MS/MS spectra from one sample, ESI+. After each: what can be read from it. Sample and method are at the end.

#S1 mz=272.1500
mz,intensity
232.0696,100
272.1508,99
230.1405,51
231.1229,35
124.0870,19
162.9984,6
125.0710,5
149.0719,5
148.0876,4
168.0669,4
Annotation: Not annotated. Observed at 6.4 min.

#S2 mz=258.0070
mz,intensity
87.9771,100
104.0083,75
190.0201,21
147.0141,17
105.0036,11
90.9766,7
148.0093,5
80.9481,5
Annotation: Not annotated. Observed at 6.6 min.

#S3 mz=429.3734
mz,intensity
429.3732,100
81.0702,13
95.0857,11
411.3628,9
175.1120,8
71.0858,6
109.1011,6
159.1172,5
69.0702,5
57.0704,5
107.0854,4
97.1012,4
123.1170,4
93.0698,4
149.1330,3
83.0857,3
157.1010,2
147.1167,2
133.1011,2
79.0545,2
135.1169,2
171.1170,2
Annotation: Ion C29H49O2+, likely [M+H]+ of C29H48O2; structure open. Observed at 5.9 min.
Candidates for C29H48O2 [M+H]+, with the chance of each: CCC(CCC(C)C1CCC2C3C(=O)C=C4CC(O)CCC4(C)C3CCC12C)C(C)C: 0.46; Stigmastane-3,6-dione, CCC(CCC(C)C1CCC2C3CC(=O)C4CC(=O)CCC4(C)C3CCC12C)C(C)C: 0.08; CCC(CCC(C)C1CCC2C3C(C=O)=C4CC(O)CCC4(C)C3CCC12C)C(C)C: 0.04; CCC(CCC(C)C1CCC2C3C(=O)C(=O)C4CCCCC4(C)C3CCC12C)C(C)C: 0.03; other: 0.39

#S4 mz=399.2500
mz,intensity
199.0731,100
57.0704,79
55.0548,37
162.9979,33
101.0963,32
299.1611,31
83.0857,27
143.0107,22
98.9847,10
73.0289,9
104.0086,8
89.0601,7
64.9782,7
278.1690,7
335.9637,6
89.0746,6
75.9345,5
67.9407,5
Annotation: Ion formula C18H40O7P+; adduct and structure open. Observed at 6.4 min.

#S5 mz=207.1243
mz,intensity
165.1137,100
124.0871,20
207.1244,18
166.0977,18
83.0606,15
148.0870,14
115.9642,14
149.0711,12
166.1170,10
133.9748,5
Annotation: Ion formula C10H15N4O+; adduct and structure open. Observed at 5.9 min.

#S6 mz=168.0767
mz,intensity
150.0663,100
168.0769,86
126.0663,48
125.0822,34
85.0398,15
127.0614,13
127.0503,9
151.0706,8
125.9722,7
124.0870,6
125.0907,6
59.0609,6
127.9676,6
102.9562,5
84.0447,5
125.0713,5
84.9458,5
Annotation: Ion C7H10N3O2+, likely [M+H]+ of C7H9N3O2; structure open. Observed at 6.0 min.
Candidates for C7H9N3O2 [M+H]+, with the chance of each: N-(6-methoxypyrimidin-4-yl)acetamide, COc1cc(NC(C)=O)ncn1: 0.06; CC(=O)c1c(N)nc(C)[nH]c1=O (in silico): 0.04; N-(2-methyl-6-oxo-1H-pyrimidin-4-yl)acetamide, CC(=O)Nc1cc(=O)[nH]c(C)n1 (in silico): 0.03; other: 0.87

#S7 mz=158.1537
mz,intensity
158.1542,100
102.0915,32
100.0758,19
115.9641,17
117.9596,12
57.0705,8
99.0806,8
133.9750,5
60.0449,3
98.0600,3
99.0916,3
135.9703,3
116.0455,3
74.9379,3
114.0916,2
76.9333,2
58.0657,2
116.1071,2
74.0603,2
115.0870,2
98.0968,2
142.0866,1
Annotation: Ion C9H20NO+, likely [M+H]+ of C9H19NO; structure open. Observed at 6.2 min.

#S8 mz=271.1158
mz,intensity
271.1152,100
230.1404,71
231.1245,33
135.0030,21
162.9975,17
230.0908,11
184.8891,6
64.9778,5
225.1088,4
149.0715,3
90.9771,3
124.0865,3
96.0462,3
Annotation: Not annotated. Observed at 6.5 min.

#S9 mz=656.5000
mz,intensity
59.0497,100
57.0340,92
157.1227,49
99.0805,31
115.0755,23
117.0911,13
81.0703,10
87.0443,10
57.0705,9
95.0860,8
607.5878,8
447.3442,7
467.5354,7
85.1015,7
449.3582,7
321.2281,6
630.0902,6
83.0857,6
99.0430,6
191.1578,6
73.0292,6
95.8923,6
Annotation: Ion C33H70NO11+, likely [M+NH4]+ of C33H66O11; structure open. Observed at 5.8 min.
Candidates for C33H66O11 [M+NH4]+, with the chance of each: C=CCOCC(C)OCC(C)OCC(C)OCC(C)OCC(C)OCC(C)OCC(C)OCC(C)OCC(C)OCC(C)O (in silico): 0.10; C=CCOC(C)COC(C)COC(C)COC(C)COC(C)COC(C)COC(C)COC(C)COC(C)COC(C)CO (in silico): 0.08; CCC(C)(C)C(=O)OCC(C)OCC(C)OCC(C)OCC(C)OCC(C)OCC(C)OCC(C)OCC(C)OCC(C)O: 0.03; C=CCOCCCOCCCOCCCOCCCOCCCOCCCOCCCOCCCOCCCOCC(C)O: 0.03; other: 0.76

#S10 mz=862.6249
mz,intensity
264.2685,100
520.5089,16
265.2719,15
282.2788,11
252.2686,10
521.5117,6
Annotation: Lipid Hex2Cer 18:1;O2/16:0 (C46H87NO13, [M+H]+), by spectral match. Observed at 6.0 min.

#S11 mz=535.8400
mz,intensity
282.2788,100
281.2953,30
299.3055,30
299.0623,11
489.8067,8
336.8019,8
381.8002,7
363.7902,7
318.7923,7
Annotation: No annotation. Observed at 6.1 min.

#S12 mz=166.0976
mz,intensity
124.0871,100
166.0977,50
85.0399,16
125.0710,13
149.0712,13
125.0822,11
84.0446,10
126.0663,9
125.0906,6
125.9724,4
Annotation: Ion formula C8H12N3O+; adduct and structure open. Observed at 6.3 min.

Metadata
Organism or sample type: Homo sapiens
Acquired on: Q Exactive
Sample: material: arm skin swab; time: day 5; method: C18 reverse phase, positive ESI, Q Exactive; extract: ethanol-water (9:1)
